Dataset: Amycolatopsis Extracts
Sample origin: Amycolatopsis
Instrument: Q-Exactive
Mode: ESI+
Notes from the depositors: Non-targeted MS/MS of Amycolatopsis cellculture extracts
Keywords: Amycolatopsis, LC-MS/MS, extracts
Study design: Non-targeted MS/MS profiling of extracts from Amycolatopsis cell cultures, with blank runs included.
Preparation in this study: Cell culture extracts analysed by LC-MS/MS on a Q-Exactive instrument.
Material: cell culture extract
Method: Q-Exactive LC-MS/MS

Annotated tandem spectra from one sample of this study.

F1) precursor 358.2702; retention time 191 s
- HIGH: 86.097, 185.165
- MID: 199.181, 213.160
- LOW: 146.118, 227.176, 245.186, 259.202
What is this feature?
C18H36N3O4+; most likely C18H35N3O4 as [M+H]+. No structure assigned. Class: Polypeptides. Confidence 0.96.
Peaks:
  259.202: C13H27N2O3+ loss of C5H9NO
  245.186: C12H25N2O3+ loss of C6H11NO
  227.176: C12H23N2O2+ loss of C6H13NO2
  213.160: C11H21N2O2+ loss of C7H15NO2
  199.181: C11H23N2O+ loss of C7H13NO3
  185.165: C10H21N2O+ loss of C8H15NO3
  146.118: C7H16NO2+
  86.097: C5H12N+

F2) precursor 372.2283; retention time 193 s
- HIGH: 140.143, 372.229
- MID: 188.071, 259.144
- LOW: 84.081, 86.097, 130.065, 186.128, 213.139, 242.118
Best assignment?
Level 3: related to the [M+H]+ ion of Leu-Trp, CC(C)CC(N)C(=O)NC(Cc1c[nH]c2ccccc12)C(=O)O, with +C4H6 (+54.0470 Da). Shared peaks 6, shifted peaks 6. Formula C21H29N3O3, [M+H]+. Treat the relationship as a lead only.
Peaks:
  372.229: C21H30N3O3+ (precursor)
  259.144: C15H19N2O2+ loss of C6H11NO
  242.118: C15H16NO2+ loss of C6H14N2O
  213.139: C14H17N2+ loss of C7H13NO3
  188.071: C11H10NO2+ loss of C10H20N2O
  186.128: C13H16N+ loss of C8H14N2O3
  140.143: C9H18N+
  130.065: C9H8N+
  86.097: C5H12N+

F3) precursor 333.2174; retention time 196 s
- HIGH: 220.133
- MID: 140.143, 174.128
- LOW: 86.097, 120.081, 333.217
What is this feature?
C19H29N2O3+ fits the precursor and fragments; [M+H]+ of C19H28N2O3. Structure not assigned.
Peaks:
  333.217: C19H29N2O3+ (precursor)
  220.133: C13H18NO2+ loss of C6H11NO
  174.128: C12H16N+ loss of C7H13NO3
  140.143: C9H18N+ loss of C10H11NO3
  120.081: C8H10N+
  86.097: C5H12N+

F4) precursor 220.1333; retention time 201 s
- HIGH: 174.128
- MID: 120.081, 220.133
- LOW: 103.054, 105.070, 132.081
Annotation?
Composition C13H18NO2+; not identified further. Class: Carboxylic acids and derivatives. Confidence 1.00.
Peaks:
  220.133: C13H18NO2+ (precursor)
  174.128: C12H16N+ loss of CH2O2
  132.081: C9H10N+ loss of C4H8O2
  120.081: C8H10N+ loss of C5H8O2
  105.070: C8H9+ loss of C5H9NO2
  103.054: C8H7+ loss of C5H11NO2

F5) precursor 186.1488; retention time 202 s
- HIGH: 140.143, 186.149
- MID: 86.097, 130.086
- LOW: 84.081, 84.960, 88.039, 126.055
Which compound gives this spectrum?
Composition C10H20NO2+; not identified further. Class: Carboxylic acids and derivatives. Confidence 1.00.
Peaks:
  186.149: C10H20NO2+ (precursor)
  140.143: C9H18N+ loss of CH2O2
  130.086: C6H12NO2+ loss of C4H8
  88.039: C3H6NO2+ loss of C7H14
  86.097: C5H12N+ loss of C5H8O2
  84.081: C5H10N+ loss of C5H10O2

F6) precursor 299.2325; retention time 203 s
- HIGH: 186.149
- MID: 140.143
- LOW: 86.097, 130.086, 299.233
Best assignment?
Ion C16H31N2O3+; neutral C16H30N2O3, RDBE 3; structure open.
Peaks:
  299.233: C16H31N2O3+ (precursor)
  186.149: C10H20NO2+ loss of C6H11NO
  140.143: C9H18N+ loss of C7H13NO3
  130.086: C6H12NO2+ loss of C10H19NO
  86.097: C5H12N+

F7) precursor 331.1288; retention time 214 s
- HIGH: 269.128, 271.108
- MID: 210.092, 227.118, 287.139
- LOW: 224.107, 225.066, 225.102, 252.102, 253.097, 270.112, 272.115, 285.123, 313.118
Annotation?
C17H19N2O5+; most likely C17H18N2O5 as [M+H]+. No structure assigned. Confidence 0.93.
Peaks:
  313.118: C17H17N2O4+ loss of H2O
  287.139: C16H19N2O3+ loss of CO2
  285.123: C16H17N2O3+ loss of CH2O2
  272.115: C15H16N2O3+•
  271.108: C15H15N2O3+ loss of C2H4O2
  270.112: C16H16NO3+ loss of CH3NO2
  269.128: C16H17N2O2+ loss of CH2O3
  253.097: C15H13N2O2+ loss of C2H6O3
  252.102: C16H14NO2+ loss of CH5NO3
  227.118: C14H15N2O+ loss of C3H4O4
  225.102: C14H13N2O+ loss of C3H6O4
  225.066: C13H9N2O2+ loss of C4H10O3
  224.107: C15H14NO+ loss of C2H5NO4
  210.092: C14H12NO+ loss of C3H7NO4

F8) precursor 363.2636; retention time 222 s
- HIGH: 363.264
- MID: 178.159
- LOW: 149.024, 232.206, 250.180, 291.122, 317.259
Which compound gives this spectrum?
Composition C21H35N2O3+; not identified further. Confidence 0.99.
Peaks:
  363.264: C21H35N2O3+ (precursor)
  317.259: C20H33N2O+ loss of CH2O2
  250.180: C15H24NO2+ loss of C6H11NO
  232.206: C16H26N+ loss of C5H9NO3
  178.159: C12H20N+ loss of C9H15NO3
  149.024: C8H5O3+

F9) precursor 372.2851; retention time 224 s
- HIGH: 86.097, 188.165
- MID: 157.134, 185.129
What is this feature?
C19H38N3O4+; most likely C19H37N3O4 as [M+H]+. No structure assigned. Class: Polypeptides. Confidence 0.99.
Peaks:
  188.165: C10H22NO2+ loss of C9H16N2O2
  185.129: C9H17N2O2+ loss of C10H21NO2
  157.134: C8H17N2O+
  86.097: C5H12N+

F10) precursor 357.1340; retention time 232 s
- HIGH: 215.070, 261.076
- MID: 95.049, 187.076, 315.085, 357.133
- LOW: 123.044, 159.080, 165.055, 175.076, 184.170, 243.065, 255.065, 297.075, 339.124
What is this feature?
Composition C20H21O6+; not identified further. Confidence 1.00.
Peaks:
  357.133: C20H21O6+ (precursor)
  339.124: C20H19O5+ loss of H2O
  315.085: C17H15O6+ loss of C3H6
  297.075: C17H13O5+ loss of C3H8O
  261.076: C14H13O5+ loss of C6H8O
  255.065: C15H11O4+ loss of C5H10O2
  243.065: C14H11O4+ loss of C6H10O2
  215.070: C13H11O3+ loss of C7H10O3
  187.076: C12H11O2+ loss of C8H10O4
  175.076: C11H11O2+ loss of C9H10O4
  165.055: C9H9O3+ loss of C11H12O3
  159.080: C11H11O+ loss of C9H10O5
  123.044: C7H7O2+
  95.049: C6H7O+

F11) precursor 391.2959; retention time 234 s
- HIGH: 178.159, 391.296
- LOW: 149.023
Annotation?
C23H39N2O3+; most likely C23H38N2O3 as [M+H]+. No structure assigned. Confidence 0.71.
Peaks:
  391.296: C23H39N2O3+ (precursor)
  178.159: C12H20N+
  149.023: C8H5O3+

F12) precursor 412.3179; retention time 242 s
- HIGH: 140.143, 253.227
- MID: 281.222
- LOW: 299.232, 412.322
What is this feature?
Composition C22H42N3O4+; not identified further. Class: Carboxylic acids and derivatives. Confidence 0.97.
Peaks:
  299.232: C16H31N2O3+ loss of C6H11NO
  281.222: C16H29N2O2+ loss of C6H13NO2
  253.227: C15H29N2O+ loss of C7H13NO3
  140.143: C9H18N+

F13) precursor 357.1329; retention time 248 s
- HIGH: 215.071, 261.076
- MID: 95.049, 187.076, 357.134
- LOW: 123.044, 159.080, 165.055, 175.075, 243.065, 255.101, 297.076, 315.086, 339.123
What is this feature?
Composition C20H21O6+; not identified further. Confidence 1.00.
Peaks:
  357.134: C20H21O6+ (precursor)
  339.123: C20H19O5+ loss of H2O
  315.086: C17H15O6+ loss of C3H6
  297.076: C17H13O5+ loss of C3H8O
  261.076: C14H13O5+ loss of C6H8O
  255.101: C16H15O3+ loss of C4H6O3
  243.065: C14H11O4+ loss of C6H10O2
  215.071: C13H11O3+ loss of C7H10O3
  187.076: C12H11O2+ loss of C8H10O4
  175.075: C11H11O2+ loss of C9H10O4
  165.055: C9H9O3+ loss of C11H12O3
  159.080: C11H11O+ loss of C9H10O5
  123.044: C7H7O2+
  95.049: C6H7O+

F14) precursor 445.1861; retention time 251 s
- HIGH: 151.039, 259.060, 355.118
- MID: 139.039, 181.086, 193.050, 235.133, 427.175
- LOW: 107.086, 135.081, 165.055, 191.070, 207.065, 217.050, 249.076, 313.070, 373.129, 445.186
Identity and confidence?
Composition C24H29O8+; not identified further. Confidence 0.97.
Peaks:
  445.186: C24H29O8+ (precursor)
  427.175: C24H27O7+ loss of H2O
  373.129: C20H21O7+ loss of C4H8O
  355.118: C20H19O6+ loss of C4H10O2
  313.070: C17H13O6+ loss of C7H16O2
  259.060: C14H11O5+ loss of C10H18O3
  249.076: C13H13O5+ loss of C11H16O3
  235.133: C14H19O3+
  217.050: C12H9O4+
  207.065: C11H11O4+
  193.050: C10H9O4+
  191.070: C11H11O3+
  181.086: C10H13O3+
  165.055: C9H9O3+
  151.039: C8H7O3+
  139.039: C7H7O3+
  135.081: C9H11O+
  107.086: C8H11+

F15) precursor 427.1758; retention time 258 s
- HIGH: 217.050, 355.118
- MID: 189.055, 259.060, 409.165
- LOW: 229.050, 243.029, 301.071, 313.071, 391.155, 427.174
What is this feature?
Composition C24H27O7+; not identified further. Confidence 0.94.
Peaks:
  427.174: C24H27O7+ (precursor)
  409.165: C24H25O6+ loss of H2O
  391.155: C24H23O5+ loss of 2 H2O
  355.118: C20H19O6+ loss of C4H8O
  313.071: C17H13O6+ loss of C7H14O
  301.071: C16H13O6+ loss of C8H14O
  259.060: C14H11O5+ loss of C10H16O2
  243.029: C13H7O5+ loss of C11H20O2
  229.050: C13H9O4+ loss of C11H18O3
  217.050: C12H9O4+
  189.055: C11H9O3+

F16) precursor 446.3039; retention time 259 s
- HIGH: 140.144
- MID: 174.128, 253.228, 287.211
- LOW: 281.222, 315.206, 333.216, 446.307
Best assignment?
Composition C25H40N3O4+; not identified further. Confidence 1.00.
Peaks:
  333.216: C19H29N2O3+ loss of C6H11NO
  315.206: C19H27N2O2+ loss of C6H13NO2
  287.211: C18H27N2O+ loss of C7H13NO3
  281.222: C16H29N2O2+ loss of C9H11NO2
  253.228: C15H29N2O+ loss of C10H11NO3
  174.128: C12H16N+
  140.144: C9H18N+

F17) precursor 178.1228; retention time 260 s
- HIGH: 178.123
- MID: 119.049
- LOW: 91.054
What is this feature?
Composition C11H16NO+; not identified further. Confidence 1.00.
Peaks:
  178.123: C11H16NO+ (precursor)
  119.049: C8H7O+ loss of C3H9N
  91.054: C7H7+ loss of C4H9NO

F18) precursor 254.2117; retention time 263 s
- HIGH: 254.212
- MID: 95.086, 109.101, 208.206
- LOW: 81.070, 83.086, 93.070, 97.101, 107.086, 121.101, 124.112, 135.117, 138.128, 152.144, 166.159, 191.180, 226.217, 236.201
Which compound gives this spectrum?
Composition C15H28NO2+; not identified further. Confidence 0.99.
Peaks:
  254.212: C15H28NO2+ (precursor)
  236.201: C15H26NO+ loss of H2O
  226.217: C14H28NO+ loss of CO
  208.206: C14H26N+ loss of CH2O2
  191.180: C14H23+ loss of CH5NO2
  166.159: C11H20N+ loss of C4H8O2
  152.144: C10H18N+ loss of C5H10O2
  138.128: C9H16N+ loss of C6H12O2
  135.117: C10H15+ loss of C5H13NO2
  124.112: C8H14N+ loss of C7H14O2
  121.101: C9H13+ loss of C6H15NO2
  109.101: C8H13+ loss of C7H15NO2
  107.086: C8H11+ loss of C7H17NO2
  97.101: C7H13+ loss of C8H15NO2
  95.086: C7H11+ loss of C8H17NO2
  93.070: C7H9+ loss of C8H19NO2
  83.086: C6H11+ loss of C9H17NO2
  81.070: C6H9+ loss of C9H19NO2

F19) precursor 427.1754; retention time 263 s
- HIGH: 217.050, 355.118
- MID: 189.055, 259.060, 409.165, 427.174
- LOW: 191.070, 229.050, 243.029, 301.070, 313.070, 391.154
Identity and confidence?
Composition C24H27O7+; not identified further. Confidence 0.94.
Peaks:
  427.174: C24H27O7+ (precursor)
  409.165: C24H25O6+ loss of H2O
  391.154: C24H23O5+ loss of 2 H2O
  355.118: C20H19O6+ loss of C4H8O
  313.070: C17H13O6+ loss of C7H14O
  301.070: C16H13O6+ loss of C8H14O
  259.060: C14H11O5+ loss of C10H16O2
  243.029: C13H7O5+ loss of C11H20O2
  229.050: C13H9O4+ loss of C11H18O3
  217.050: C12H9O4+
  191.070: C11H11O3+
  189.055: C11H9O3+

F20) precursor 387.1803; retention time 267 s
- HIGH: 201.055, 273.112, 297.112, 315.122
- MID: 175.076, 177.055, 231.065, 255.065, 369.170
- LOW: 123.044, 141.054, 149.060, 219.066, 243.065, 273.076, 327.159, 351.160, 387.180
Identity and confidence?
Composition C22H27O6+; not identified further. Confidence 1.00.
Peaks:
  387.180: C22H27O6+ (precursor)
  369.170: C22H25O5+ loss of H2O
  351.160: C22H23O4+ loss of 2 H2O
  327.159: C20H23O4+ loss of C2H4O2
  315.122: C18H19O5+ loss of C4H8O
  297.112: C18H17O4+ loss of C4H10O2
  273.112: C16H17O4+ loss of C6H10O2
  273.076: C15H13O5+ loss of C7H14O
  255.065: C15H11O4+ loss of C7H16O2
  243.065: C14H11O4+ loss of C8H16O2
  231.065: C13H11O4+ loss of C9H16O2
  219.066: C12H11O4+ loss of C10H16O2
  201.055: C12H9O3+ loss of C10H18O3
  177.055: C10H9O3+
  175.076: C11H11O2+
  149.060: C9H9O2+
  141.054: C7H9O3+
  123.044: C7H7O2+
